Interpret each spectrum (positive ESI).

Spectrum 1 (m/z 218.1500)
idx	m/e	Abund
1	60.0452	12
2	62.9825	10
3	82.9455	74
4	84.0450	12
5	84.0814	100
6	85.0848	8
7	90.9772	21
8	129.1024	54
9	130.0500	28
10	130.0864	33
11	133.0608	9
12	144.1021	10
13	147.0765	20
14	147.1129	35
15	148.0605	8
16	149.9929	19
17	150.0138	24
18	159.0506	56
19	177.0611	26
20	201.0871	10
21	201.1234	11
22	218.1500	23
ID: Composition C9H20N3O3+; not identified further. Likely class: Carboxylic acids and derivatives. RT = 14 s.
Peak assignments: 60.0452 = C2H6NO+ | 84.0450 = C4H6NO+ | 84.0814 = C5H10N+ | 129.1024 = C6H13N2O+ | 130.0500 = C5H8NO3+ | 130.0864 = C6H12NO2+ | 133.0608 = C4H9N2O3+ | 144.1021 = C7H14NO2+ | 147.0765 = C5H11N2O3+ | 147.1129 = C6H15N2O2+ | 201.1234 = C9H17N2O3+ | 218.1500 = precursor

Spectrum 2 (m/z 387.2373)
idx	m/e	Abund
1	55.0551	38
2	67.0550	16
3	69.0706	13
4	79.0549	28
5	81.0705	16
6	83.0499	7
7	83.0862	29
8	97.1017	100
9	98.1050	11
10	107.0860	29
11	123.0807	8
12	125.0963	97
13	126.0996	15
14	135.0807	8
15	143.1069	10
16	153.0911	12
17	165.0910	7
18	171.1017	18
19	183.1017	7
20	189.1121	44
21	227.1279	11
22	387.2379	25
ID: Composition C20H35O7+; not identified further. RT = 233 s.
Peak assignments: 55.0551 = C4H7+ | 67.0550 = C5H7+ | 69.0706 = C5H9+ | 79.0549 = C6H7+ | 81.0705 = C6H9+ | 83.0499 = C5H7O+ | 83.0862 = C6H11+ | 97.1017 = C7H13+ | 107.0860 = C8H11+ | 123.0807 = C8H11O+ | 125.0963 = C8H13O+ | 135.0807 = C9H11O+ | 143.1069 = C8H15O2+ | 153.0911 = C9H13O2+ | 165.0910 = C10H13O2+ | 171.1017 = C9H15O3+ | 183.1017 = C10H15O3+ | 189.1121 = C9H17O4+ | 227.1279 = C12H19O4+ | 387.2379 = precursor

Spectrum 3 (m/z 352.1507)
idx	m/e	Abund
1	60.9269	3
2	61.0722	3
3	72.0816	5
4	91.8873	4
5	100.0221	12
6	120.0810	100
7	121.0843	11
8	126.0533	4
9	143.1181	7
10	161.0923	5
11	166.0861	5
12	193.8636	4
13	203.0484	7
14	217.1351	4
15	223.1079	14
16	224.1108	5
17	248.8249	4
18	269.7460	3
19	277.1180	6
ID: Ion C16H22N3O6+, likely [M+H]+ of C16H21N3O6; structure open. Likely class: Carboxylic acids and derivatives. RT = 83 s.
Peak assignments: 72.0816 = C4H10N+ | 120.0810 = C8H10N+ | 143.1181 = C7H15N2O+ | 161.0923 = C6H13N2O3+ | 166.0861 = C9H12NO2+ | 223.1079 = C11H15N2O3+ | 277.1180 = C14H17N2O4+
Structure candidates for C16H21N3O6 [M+H]+, most likely first: 0.20 NC(CCC(=O)NC(Cc1ccccc1)C(=O)NCC(=O)O)C(=O)O (in silico) | 0.04 Glu-Phe-Gly, NC(CCC(=O)O)C(=O)NC(Cc1ccccc1)C(=O)NCC(=O)O | 0.03 Gly-Phe-Glu, NCC(=O)NC(Cc1ccccc1)C(=O)NC(CCC(=O)O)C(=O)O | 0.73 not listed

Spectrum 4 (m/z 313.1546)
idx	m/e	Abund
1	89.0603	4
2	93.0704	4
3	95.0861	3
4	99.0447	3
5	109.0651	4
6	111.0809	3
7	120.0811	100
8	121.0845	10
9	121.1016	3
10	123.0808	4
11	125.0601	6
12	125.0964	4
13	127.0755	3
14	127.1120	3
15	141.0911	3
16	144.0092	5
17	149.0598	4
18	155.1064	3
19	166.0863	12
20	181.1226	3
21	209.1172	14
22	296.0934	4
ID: Phe-Phe, NC(Cc1ccccc1)C(=O)NC(Cc1ccccc1)C(=O)O or a close isomer (C18H20N2O3, [M+H]+). Likely class: Carboxylic acids and derivatives. RT = 165 s.
Peak assignments: 93.0704 = C7H9+ | 120.0811 = C8H10N+ | 123.0808 = C8H11O+ | 125.0601 = C7H9O2+ | 125.0964 = C8H13O+ | 149.0598 = C9H9O2+ | 166.0863 = C9H12NO2+ | 209.1172 = C12H17O3+
Structure candidates for C18H20N2O3 [M+H]+, most likely first: 0.91 Phe-Phe, NC(Cc1ccccc1)C(=O)NC(Cc1ccccc1)C(=O)O | 0.09 not listed

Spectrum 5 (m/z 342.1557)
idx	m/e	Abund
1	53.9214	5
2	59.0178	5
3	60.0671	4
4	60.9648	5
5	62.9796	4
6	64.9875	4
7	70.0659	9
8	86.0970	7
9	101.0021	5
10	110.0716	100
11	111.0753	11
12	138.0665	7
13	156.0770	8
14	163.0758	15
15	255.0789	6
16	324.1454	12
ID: Composition C17H20N5O3+; not identified further. Likely class: Carboxylic acids and derivatives. RT = 38 s.
Peak assignments: 70.0659 = C4H8N+ | 86.0970 = C5H12N+ | 110.0716 = C5H8N3+ | 138.0665 = C6H8N3O+ | 156.0770 = C6H10N3O2+ | 163.0758 = C10H11O2+ | 324.1454 = C17H18N5O2+

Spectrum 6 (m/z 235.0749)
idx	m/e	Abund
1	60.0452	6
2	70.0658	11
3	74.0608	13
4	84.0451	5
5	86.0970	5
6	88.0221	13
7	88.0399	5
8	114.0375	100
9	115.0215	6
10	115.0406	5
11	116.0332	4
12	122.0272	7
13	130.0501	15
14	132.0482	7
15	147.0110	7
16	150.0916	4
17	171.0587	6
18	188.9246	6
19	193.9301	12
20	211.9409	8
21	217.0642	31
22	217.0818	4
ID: Ion C8H15N2O4S+, likely [M+H]+ of C8H14N2O4S; structure open. Likely class: Carboxylic acids and derivatives. RT = 24 s.
Peak assignments: 60.0452 = C2H6NO+ | 70.0658 = C4H8N+ | 74.0608 = C3H8NO+ | 84.0451 = C4H6NO+ | 86.0970 = C5H12N+ | 88.0221 = C3H6NS+ | 88.0399 = C3H6NO2+ | 114.0375 = C5H8NS+ | 115.0215 = C5H7OS+ | 122.0272 = C3H8NO2S+ | 130.0501 = C5H8NO3+ | 132.0482 = C5H10NOS+ | 147.0110 = C5H7O3S+ | 171.0587 = C7H11N2OS+ | 217.0642 = C8H13N2O3S+

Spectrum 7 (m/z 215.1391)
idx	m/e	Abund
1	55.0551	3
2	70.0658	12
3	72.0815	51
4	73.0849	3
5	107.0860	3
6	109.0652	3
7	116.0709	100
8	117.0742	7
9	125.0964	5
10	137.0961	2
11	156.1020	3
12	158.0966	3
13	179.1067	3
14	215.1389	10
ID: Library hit: Valylproline; C10H18N2O3; [M+H]+; CC(C)C(N)C(=O)N1CCCC1C(=O)O. (Organic acids and derivatives > Carboxylic acids and derivatives). RT = 36 s.
Peak assignments: 55.0551 = C4H7+ | 70.0658 = C4H8N+ pyrrolinium (proline/pyrrolidine immonium) | 72.0815 = C4H10N+ valine immonium | 116.0709 = C5H10NO2+ | 215.1389 = precursor

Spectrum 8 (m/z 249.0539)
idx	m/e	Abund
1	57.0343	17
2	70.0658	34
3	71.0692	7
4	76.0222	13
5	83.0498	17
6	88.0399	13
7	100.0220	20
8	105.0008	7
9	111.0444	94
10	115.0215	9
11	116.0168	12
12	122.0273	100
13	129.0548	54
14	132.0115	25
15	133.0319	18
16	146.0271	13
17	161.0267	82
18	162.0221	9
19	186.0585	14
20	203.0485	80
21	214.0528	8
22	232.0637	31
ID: Tentative composition C8H13N2O5S+. RT = 25 s.
Peak assignments: 57.0343 = C3H5O+ | 70.0658 = C4H8N+ | 76.0222 = C2H6NS+ | 83.0498 = C5H7O+ | 88.0399 = C3H6NO2+ | 100.0220 = C4H6NS+ | 105.0008 = C3H5O2S+ | 111.0444 = C6H7O2+ | 115.0215 = C5H7OS+ | 116.0168 = C4H6NOS+ | 122.0273 = C3H8NO2S+ | 129.0548 = C6H9O3+ | 132.0115 = C4H6NO2S+ | 133.0319 = C5H9O2S+ | 146.0271 = C5H8NO2S+ | 161.0267 = C6H9O3S+ | 162.0221 = C5H8NO3S+ | 203.0485 = C7H11N2O3S+

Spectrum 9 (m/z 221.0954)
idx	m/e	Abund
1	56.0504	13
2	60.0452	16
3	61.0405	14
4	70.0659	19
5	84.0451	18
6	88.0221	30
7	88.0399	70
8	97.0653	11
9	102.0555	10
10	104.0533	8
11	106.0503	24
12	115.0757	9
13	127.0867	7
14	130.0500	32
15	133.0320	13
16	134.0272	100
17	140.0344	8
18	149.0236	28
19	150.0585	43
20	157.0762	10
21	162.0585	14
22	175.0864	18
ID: Ion C8H17N2O3S+, likely [M+H]+ of C8H16N2O3S; structure open. Likely class: Carboxylic acids and derivatives. RT = 24 s.
Peak assignments: 56.0504 = C3H6N+ | 60.0452 = C2H6NO+ | 70.0659 = C4H8N+ | 84.0451 = C4H6NO+ | 88.0221 = C3H6NS+ | 88.0399 = C3H6NO2+ | 97.0653 = C6H9O+ | 102.0555 = C4H8NO2+ | 104.0533 = C4H10NS+ | 106.0503 = C3H8NO3+ | 115.0757 = C6H11O2+ | 127.0867 = C6H11N2O+ | 130.0500 = C5H8NO3+ | 133.0320 = C5H9O2S+ | 134.0272 = C4H8NO2S+ | 150.0585 = C5H12NO2S+ | 162.0585 = C6H12NO2S+

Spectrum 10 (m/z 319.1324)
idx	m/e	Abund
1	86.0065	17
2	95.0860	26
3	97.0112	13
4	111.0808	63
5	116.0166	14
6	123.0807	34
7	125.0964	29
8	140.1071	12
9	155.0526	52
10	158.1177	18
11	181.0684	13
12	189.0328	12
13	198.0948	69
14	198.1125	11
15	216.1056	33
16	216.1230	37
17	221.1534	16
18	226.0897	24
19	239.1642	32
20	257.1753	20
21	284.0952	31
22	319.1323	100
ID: Tentative composition C13H23N2O5S+. RT = 153 s.
Peak assignments: 86.0065 = C3H4NS+ | 95.0860 = C7H11+ | 97.0112 = C5H5S+ | 111.0808 = C7H11O+ | 116.0166 = C4H6NOS+ | 123.0807 = C8H11O+ | 125.0964 = C8H13O+ | 140.1071 = C8H14NO+ | 155.0526 = C8H11OS+ | 158.1177 = C8H16NO2+ | 181.0684 = C10H13OS+ | 189.0328 = C6H9N2O3S+ | 198.0948 = C10H16NOS+ | 198.1125 = C10H16NO3+ | 216.1056 = C10H18NO2S+ | 216.1230 = C10H18NO4+ | 226.0897 = C11H16NO2S+ | 284.0952 = C13H18NO4S+ | 319.1323 = precursor
Structure candidates for C13H22N2O5S [M+H]+, most likely first: 0.12 O=C(O)CCCCCCC1NC(C(=O)NCC(=O)O)CS1 (in silico) | 0.88 not listed

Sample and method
Organism: Homo sapiens
MS platform: Q Exactive
Study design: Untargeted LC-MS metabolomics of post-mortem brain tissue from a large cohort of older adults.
Material: brain tissue
Title: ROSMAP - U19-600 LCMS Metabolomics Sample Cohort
